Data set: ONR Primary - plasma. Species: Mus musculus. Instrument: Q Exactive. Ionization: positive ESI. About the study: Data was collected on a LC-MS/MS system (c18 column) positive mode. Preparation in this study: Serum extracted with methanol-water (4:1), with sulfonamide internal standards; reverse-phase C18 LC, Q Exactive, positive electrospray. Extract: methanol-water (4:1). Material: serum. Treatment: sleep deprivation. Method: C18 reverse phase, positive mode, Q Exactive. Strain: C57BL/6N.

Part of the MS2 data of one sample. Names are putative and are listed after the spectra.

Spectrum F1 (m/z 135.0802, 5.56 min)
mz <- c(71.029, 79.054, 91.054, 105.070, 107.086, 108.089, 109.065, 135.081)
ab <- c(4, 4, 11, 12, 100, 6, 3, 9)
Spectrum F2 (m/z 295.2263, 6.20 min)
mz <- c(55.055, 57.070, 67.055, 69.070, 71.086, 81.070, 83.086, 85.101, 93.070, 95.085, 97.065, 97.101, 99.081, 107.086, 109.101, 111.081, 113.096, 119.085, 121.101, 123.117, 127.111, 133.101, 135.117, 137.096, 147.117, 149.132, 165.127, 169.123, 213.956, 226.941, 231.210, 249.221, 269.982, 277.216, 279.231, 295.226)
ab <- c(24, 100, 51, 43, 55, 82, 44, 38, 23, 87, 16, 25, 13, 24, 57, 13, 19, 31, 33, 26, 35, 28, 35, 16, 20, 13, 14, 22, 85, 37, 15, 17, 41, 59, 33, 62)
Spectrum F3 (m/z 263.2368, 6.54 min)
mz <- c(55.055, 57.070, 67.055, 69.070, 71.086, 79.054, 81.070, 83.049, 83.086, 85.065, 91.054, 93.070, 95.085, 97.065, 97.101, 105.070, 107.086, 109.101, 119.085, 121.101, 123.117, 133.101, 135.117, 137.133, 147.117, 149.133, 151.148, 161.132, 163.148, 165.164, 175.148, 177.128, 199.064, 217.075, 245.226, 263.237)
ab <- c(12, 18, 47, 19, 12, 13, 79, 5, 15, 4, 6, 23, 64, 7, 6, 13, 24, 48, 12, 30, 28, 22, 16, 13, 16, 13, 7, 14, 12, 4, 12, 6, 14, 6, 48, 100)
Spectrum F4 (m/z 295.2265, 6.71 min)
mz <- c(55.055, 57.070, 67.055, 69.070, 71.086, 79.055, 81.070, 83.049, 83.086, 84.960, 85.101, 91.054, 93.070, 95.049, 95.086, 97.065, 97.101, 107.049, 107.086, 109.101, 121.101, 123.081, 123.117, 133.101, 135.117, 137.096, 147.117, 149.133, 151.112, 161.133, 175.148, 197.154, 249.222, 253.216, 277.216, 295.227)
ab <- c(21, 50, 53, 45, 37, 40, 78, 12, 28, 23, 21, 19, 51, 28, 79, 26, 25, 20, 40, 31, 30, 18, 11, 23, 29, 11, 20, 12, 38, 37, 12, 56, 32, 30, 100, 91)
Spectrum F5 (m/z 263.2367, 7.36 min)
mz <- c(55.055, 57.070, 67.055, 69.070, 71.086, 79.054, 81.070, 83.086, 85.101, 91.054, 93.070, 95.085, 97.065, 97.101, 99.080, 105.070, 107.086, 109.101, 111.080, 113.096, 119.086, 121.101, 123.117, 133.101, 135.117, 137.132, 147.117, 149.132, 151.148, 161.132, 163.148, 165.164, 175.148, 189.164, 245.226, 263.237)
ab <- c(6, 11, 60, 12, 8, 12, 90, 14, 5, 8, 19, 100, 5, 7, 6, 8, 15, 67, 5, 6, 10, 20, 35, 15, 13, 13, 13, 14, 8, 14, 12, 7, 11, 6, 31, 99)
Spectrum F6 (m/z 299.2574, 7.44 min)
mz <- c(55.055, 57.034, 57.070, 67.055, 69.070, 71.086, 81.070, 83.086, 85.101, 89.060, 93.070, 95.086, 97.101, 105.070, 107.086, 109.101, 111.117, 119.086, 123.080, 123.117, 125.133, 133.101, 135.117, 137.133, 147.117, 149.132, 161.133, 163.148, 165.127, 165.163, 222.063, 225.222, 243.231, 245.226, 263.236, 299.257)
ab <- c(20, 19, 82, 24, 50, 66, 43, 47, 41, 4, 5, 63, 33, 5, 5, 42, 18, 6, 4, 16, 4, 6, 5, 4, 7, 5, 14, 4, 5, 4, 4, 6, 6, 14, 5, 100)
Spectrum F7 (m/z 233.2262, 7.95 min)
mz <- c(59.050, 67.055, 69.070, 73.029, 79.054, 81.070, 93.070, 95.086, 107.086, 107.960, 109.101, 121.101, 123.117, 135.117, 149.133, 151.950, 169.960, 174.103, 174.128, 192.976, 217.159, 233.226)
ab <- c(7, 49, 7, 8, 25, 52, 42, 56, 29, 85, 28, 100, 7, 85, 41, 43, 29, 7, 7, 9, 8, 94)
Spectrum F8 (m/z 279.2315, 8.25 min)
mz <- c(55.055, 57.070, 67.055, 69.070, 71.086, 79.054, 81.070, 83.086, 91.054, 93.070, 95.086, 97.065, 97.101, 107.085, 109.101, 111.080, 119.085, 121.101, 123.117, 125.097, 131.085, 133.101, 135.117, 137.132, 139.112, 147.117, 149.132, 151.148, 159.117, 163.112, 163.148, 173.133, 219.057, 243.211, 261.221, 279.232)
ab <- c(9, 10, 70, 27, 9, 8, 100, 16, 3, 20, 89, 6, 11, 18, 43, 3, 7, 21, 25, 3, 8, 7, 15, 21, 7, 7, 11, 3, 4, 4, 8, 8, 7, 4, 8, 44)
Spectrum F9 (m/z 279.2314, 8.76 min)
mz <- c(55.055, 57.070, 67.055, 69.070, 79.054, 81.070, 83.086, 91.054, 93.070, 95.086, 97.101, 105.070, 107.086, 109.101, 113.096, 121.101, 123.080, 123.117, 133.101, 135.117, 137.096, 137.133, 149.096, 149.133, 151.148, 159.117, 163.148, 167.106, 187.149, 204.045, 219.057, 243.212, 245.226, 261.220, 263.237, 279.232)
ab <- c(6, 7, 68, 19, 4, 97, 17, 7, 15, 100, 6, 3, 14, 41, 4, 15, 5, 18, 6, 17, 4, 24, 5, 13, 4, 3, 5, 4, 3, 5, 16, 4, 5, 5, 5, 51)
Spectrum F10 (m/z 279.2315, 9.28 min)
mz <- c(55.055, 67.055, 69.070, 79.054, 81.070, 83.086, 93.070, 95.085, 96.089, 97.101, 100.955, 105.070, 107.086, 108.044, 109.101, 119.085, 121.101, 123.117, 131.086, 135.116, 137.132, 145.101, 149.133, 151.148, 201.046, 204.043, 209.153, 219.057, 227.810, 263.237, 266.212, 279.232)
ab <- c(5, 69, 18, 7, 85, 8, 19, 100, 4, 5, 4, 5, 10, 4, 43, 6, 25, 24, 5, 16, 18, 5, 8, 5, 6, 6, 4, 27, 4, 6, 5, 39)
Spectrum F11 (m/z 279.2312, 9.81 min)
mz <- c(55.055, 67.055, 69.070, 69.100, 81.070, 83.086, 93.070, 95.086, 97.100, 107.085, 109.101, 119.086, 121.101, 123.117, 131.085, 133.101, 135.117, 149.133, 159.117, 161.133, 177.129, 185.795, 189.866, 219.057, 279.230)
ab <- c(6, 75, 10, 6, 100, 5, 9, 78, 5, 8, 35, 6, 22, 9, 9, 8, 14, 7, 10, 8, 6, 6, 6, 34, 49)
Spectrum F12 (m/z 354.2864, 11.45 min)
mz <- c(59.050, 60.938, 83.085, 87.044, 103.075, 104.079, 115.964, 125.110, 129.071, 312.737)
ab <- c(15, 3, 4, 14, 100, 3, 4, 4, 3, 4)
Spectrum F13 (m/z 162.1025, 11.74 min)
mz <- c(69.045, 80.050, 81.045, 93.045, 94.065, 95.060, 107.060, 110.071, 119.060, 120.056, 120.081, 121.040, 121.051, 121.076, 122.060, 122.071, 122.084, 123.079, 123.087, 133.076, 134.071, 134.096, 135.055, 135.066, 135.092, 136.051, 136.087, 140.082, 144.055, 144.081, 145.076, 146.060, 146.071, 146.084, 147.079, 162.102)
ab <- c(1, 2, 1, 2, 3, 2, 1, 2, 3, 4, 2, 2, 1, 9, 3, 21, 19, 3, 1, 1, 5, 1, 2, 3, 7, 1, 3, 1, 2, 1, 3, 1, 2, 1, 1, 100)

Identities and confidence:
F1 (135.0802): Ion formula C9H11O+; adduct and structure open. Likely class: Benzene and substituted derivatives. Estimated probability 1.00.
Peak assignments: 79.054 C6H7+ (loss of C3H4O) | 91.054 C7H7+ (loss of C2H4O) | 105.070 C8H9+ (loss of CH2O) | 107.086 C8H11+ (loss of CO) | 135.081 precursor
F2 (295.2263): Ion formula C18H31O3+; adduct and structure open. May be an in-source fragment.
Peak assignments: 55.055 C4H7+ | 57.070 C4H9+ | 67.055 C5H7+ | 69.070 C5H9+ | 71.086 C5H11+ | 81.070 C6H9+ | 83.086 C6H11+ | 85.101 C6H13+ | 93.070 C7H9+ | 95.085 C7H11+ | 97.065 C6H9O+ | 97.101 C7H13+ | 99.081 C6H11O+ | 107.086 C8H11+ | 109.101 C8H13+ | 111.081 C7H11O+ | 113.096 C7H13O+ | 119.085 C9H11+ | 121.101 C9H13+ | 123.117 C9H15+ | 127.111 C8H15O+ | 133.101 C10H13+ | 135.117 C10H15+ | 137.096 C9H13O+ | 147.117 C11H15+ | 149.132 C11H17+ | 165.127 C11H17O+ | 169.123 C10H17O2+ | 231.210 C17H27+ (loss of CH2O2 + H2O) | 249.221 C17H29O+ (loss of CH2O2) | 277.216 C18H29O2+ (loss of H2O) | 295.226 precursor
F3 (263.2368): Ion formula C18H31O+; adduct and structure open. Likely class: Fatty Acyls.
Peak assignments: 55.055 C4H7+ | 57.070 C4H9+ | 67.055 C5H7+ | 69.070 C5H9+ | 71.086 C5H11+ | 79.054 C6H7+ | 81.070 C6H9+ | 83.049 C5H7O+ | 83.086 C6H11+ | 85.065 C5H9O+ | 91.054 C7H7+ | 93.070 C7H9+ | 95.085 C7H11+ | 97.065 C6H9O+ | 97.101 C7H13+ | 105.070 C8H9+ | 107.086 C8H11+ | 109.101 C8H13+ | 119.085 C9H11+ | 121.101 C9H13+ | 123.117 C9H15+ | 133.101 C10H13+ | 135.117 C10H15+ | 137.133 C10H17+ | 147.117 C11H15+ | 149.133 C11H17+ | 151.148 C11H19+ | 161.132 C12H17+ | 163.148 C12H19+ | 165.164 C12H21+ (loss of C6H10O) | 175.148 C13H19+ (loss of C5H12O) | 177.128 C12H17O+ (loss of C6H14) | 245.226 C18H29+ (loss of H2O) | 263.237 precursor
F4 (295.2265): Ion formula C18H31O3+; adduct and structure open.
Peak assignments: 55.055 C4H7+ | 57.070 C4H9+ | 67.055 C5H7+ | 69.070 C5H9+ | 71.086 C5H11+ | 79.055 C6H7+ | 81.070 C6H9+ | 83.049 C5H7O+ | 83.086 C6H11+ | 85.101 C6H13+ | 91.054 C7H7+ | 93.070 C7H9+ | 95.049 C6H7O+ | 95.086 C7H11+ | 97.065 C6H9O+ | 97.101 C7H13+ | 107.049 C7H7O+ | 107.086 C8H11+ | 109.101 C8H13+ | 121.101 C9H13+ | 123.081 C8H11O+ | 123.117 C9H15+ | 133.101 C10H13+ | 135.117 C10H15+ | 137.096 C9H13O+ | 147.117 C11H15+ | 149.133 C11H17+ | 151.112 C10H15O+ | 161.133 C12H17+ | 175.148 C13H19+ | 197.154 C12H21O2+ (loss of C6H10O) | 249.222 C17H29O+ (loss of CH2O2) | 253.216 C16H29O2+ (loss of C2H2O) | 277.216 C18H29O2+ (loss of H2O) | 295.227 precursor
F5 (263.2367): Ion formula C18H31O+; adduct and structure open. Likely class: Fatty Acyls.
Peak assignments: 55.055 C4H7+ | 57.070 C4H9+ | 67.055 C5H7+ | 69.070 C5H9+ | 71.086 C5H11+ | 79.054 C6H7+ | 81.070 C6H9+ | 83.086 C6H11+ | 85.101 C6H13+ | 91.054 C7H7+ | 93.070 C7H9+ | 95.085 C7H11+ | 97.065 C6H9O+ | 97.101 C7H13+ | 99.080 C6H11O+ | 105.070 C8H9+ | 107.086 C8H11+ | 109.101 C8H13+ | 111.080 C7H11O+ | 113.096 C7H13O+ | 119.086 C9H11+ | 121.101 C9H13+ | 123.117 C9H15+ | 133.101 C10H13+ | 135.117 C10H15+ | 137.132 C10H17+ | 147.117 C11H15+ | 149.132 C11H17+ | 151.148 C11H19+ | 161.132 C12H17+ | 163.148 C12H19+ | 165.164 C12H21+ (loss of C6H10O) | 175.148 C13H19+ (loss of C5H12O) | 189.164 C14H21+ (loss of C4H10O) | 245.226 C18H29+ (loss of H2O) | 263.237 precursor
F6 (299.2574): Ion formula C18H35O3+; adduct and structure open. Likely class: Glycerolipids.
Peak assignments: 55.055 C4H7+ | 57.034 C3H5O+ | 57.070 C4H9+ | 67.055 C5H7+ | 69.070 C5H9+ | 71.086 C5H11+ | 81.070 C6H9+ | 83.086 C6H11+ | 85.101 C6H13+ | 93.070 C7H9+ | 95.086 C7H11+ | 97.101 C7H13+ | 105.070 C8H9+ | 107.086 C8H11+ | 109.101 C8H13+ | 111.117 C8H15+ | 119.086 C9H11+ | 123.080 C8H11O+ | 123.117 C9H15+ | 125.133 C9H17+ | 133.101 C10H13+ | 135.117 C10H15+ | 137.133 C10H17+ | 147.117 C11H15+ | 149.132 C11H17+ | 161.133 C12H17+ | 163.148 C12H19+ | 165.163 C12H21+ | 225.222 C15H29O+ (loss of C3H6O2) | 243.231 C15H31O2+ (loss of C3H4O) | 245.226 C18H29+ (loss of 3 H2O) | 263.236 C18H31O+ (loss of 2 H2O) | 299.257 precursor
F7 (233.2262): Ion formula C17H29+; adduct and structure open.
Candidates for C17H30O [M+H-H2O]+, with the chance of each: C=CCCCCCC(O)C=CC=CCCCCC (in silico), p=0.05 | heptadeca-3,7,9-trien-6-ol, CCC=CCC(O)C=CC=CCCCCCCC, p=0.04 | other, p=0.91
Peak assignments: 67.055 C5H7+ | 69.070 C5H9+ | 79.054 C6H7+ | 81.070 C6H9+ | 93.070 C7H9+ | 95.086 C7H11+ | 107.086 C8H11+ | 109.101 C8H13+ | 121.101 C9H13+ | 123.117 C9H15+ | 135.117 C10H15+ (loss of C7H14) | 149.133 C11H17+ (loss of C6H12) | 233.226 precursor
F8 (279.2315): Ion formula C18H31O2+; adduct and structure open. Likely class: Fatty Acyls.
Peak assignments: 55.055 C4H7+ | 57.070 C4H9+ | 67.055 C5H7+ | 69.070 C5H9+ | 71.086 C5H11+ | 79.054 C6H7+ | 81.070 C6H9+ | 83.086 C6H11+ | 93.070 C7H9+ | 95.086 C7H11+ | 97.065 C6H9O+ | 97.101 C7H13+ | 107.085 C8H11+ | 109.101 C8H13+ | 119.085 C9H11+ | 121.101 C9H13+ | 123.117 C9H15+ | 131.085 C10H11+ | 133.101 C10H13+ | 135.117 C10H15+ | 137.132 C10H17+ | 139.112 C9H15O+ | 147.117 C11H15+ | 149.132 C11H17+ | 163.148 C12H19+ | 261.221 C18H29O+ (loss of H2O) | 279.232 precursor
F9 (279.2314): Ion formula C18H31O2+; adduct and structure open. Likely class: Fatty Acyls. Estimated probability 1.00.
Peak assignments: 55.055 C4H7+ | 57.070 C4H9+ | 67.055 C5H7+ | 69.070 C5H9+ | 79.054 C6H7+ | 81.070 C6H9+ | 83.086 C6H11+ | 91.054 C7H7+ | 93.070 C7H9+ | 95.086 C7H11+ | 97.101 C7H13+ | 107.086 C8H11+ | 109.101 C8H13+ | 121.101 C9H13+ | 123.080 C8H11O+ | 123.117 C9H15+ | 133.101 C10H13+ | 135.117 C10H15+ | 137.133 C10H17+ | 149.096 C10H13O+ | 149.133 C11H17+ | 163.148 C12H19+ | 261.220 C18H29O+ (loss of H2O) | 279.232 precursor
F10 (279.2315): Ion formula C18H31O2+; adduct and structure open. Likely class: Fatty Acyls.
Peak assignments: 55.055 C4H7+ | 67.055 C5H7+ | 69.070 C5H9+ | 79.054 C6H7+ | 81.070 C6H9+ | 83.086 C6H11+ | 93.070 C7H9+ | 95.085 C7H11+ | 97.101 C7H13+ | 105.070 C8H9+ | 107.086 C8H11+ | 109.101 C8H13+ | 119.085 C9H11+ | 121.101 C9H13+ | 123.117 C9H15+ | 131.086 C10H11+ | 135.116 C10H15+ | 137.132 C10H17+ | 145.101 C11H13+ | 149.133 C11H17+ | 151.148 C11H19+ | 279.232 precursor
F11 (279.2312): Ion formula C18H31O2+; adduct and structure open. Likely class: Fatty Acyls. Estimated probability 1.00.
Peak assignments: 55.055 C4H7+ | 67.055 C5H7+ | 69.070 C5H9+ | 81.070 C6H9+ | 83.086 C6H11+ | 93.070 C7H9+ | 95.086 C7H11+ | 97.100 C7H13+ | 107.085 C8H11+ | 109.101 C8H13+ | 119.086 C9H11+ | 121.101 C9H13+ | 123.117 C9H15+ | 131.085 C10H11+ | 133.101 C10H13+ | 135.117 C10H15+ | 149.133 C11H17+ | 161.133 C12H17+ | 279.230 precursor
F12 (354.2864): Likely formula C17H36O6 ([M+NH4]+, ion C17H40NO6+). Likely class: Organooxygen compounds. Estimated probability 0.92.
Candidates for C17H36O6 [M+NH4]+, with the chance of each: CCCCOCCOCCOCOCCOCCOCCCC, p=0.42 | other, p=0.58
Peak assignments: 59.050 C3H7O+ | 87.044 C4H7O2+ | 103.075 C5H11O2+
F13 (162.1025): Ion formula C9H12N3+; adduct and structure open. May be an in-source fragment. Estimated probability 1.00.
Peak assignments: 69.045 C3H5N2+ (loss of C6H7N) | 80.050 C5H6N+ (loss of C4H6N2) | 81.045 C4H5N2+ (loss of C5H7N) | 93.045 C5H5N2+ (loss of C4H7N) | 94.065 C6H8N+ (loss of C3H4N2) | 95.060 C5H7N2+ (loss of C4H5N) | 107.060 C6H7N2+ (loss of C3H5N) | 110.071 C5H8N3+ (loss of C4H4) | 119.060 C7H7N2+ (loss of C2H5N) | 120.056 C6H6N3+ (loss of C3H6) | 120.081 C8H10N+ (loss of CH2N2) | 121.076 C7H9N2+ (loss of C2H3N) | 122.071 C6H8N3+ (loss of C3H4) | 122.084 C7H10N2+• | 123.079 C6H9N3+• | 133.076 C8H9N2+ (loss of CH3N) | 134.071 C7H8N3+ (loss of C2H4) | 135.092 C8H11N2+ (loss of HCN) | 136.087 C7H10N3+ (loss of C2H2) | 145.076 C9H9N2+ (loss of NH3) | 146.071 C8H8N3+ (loss of CH4) | 162.102 precursor
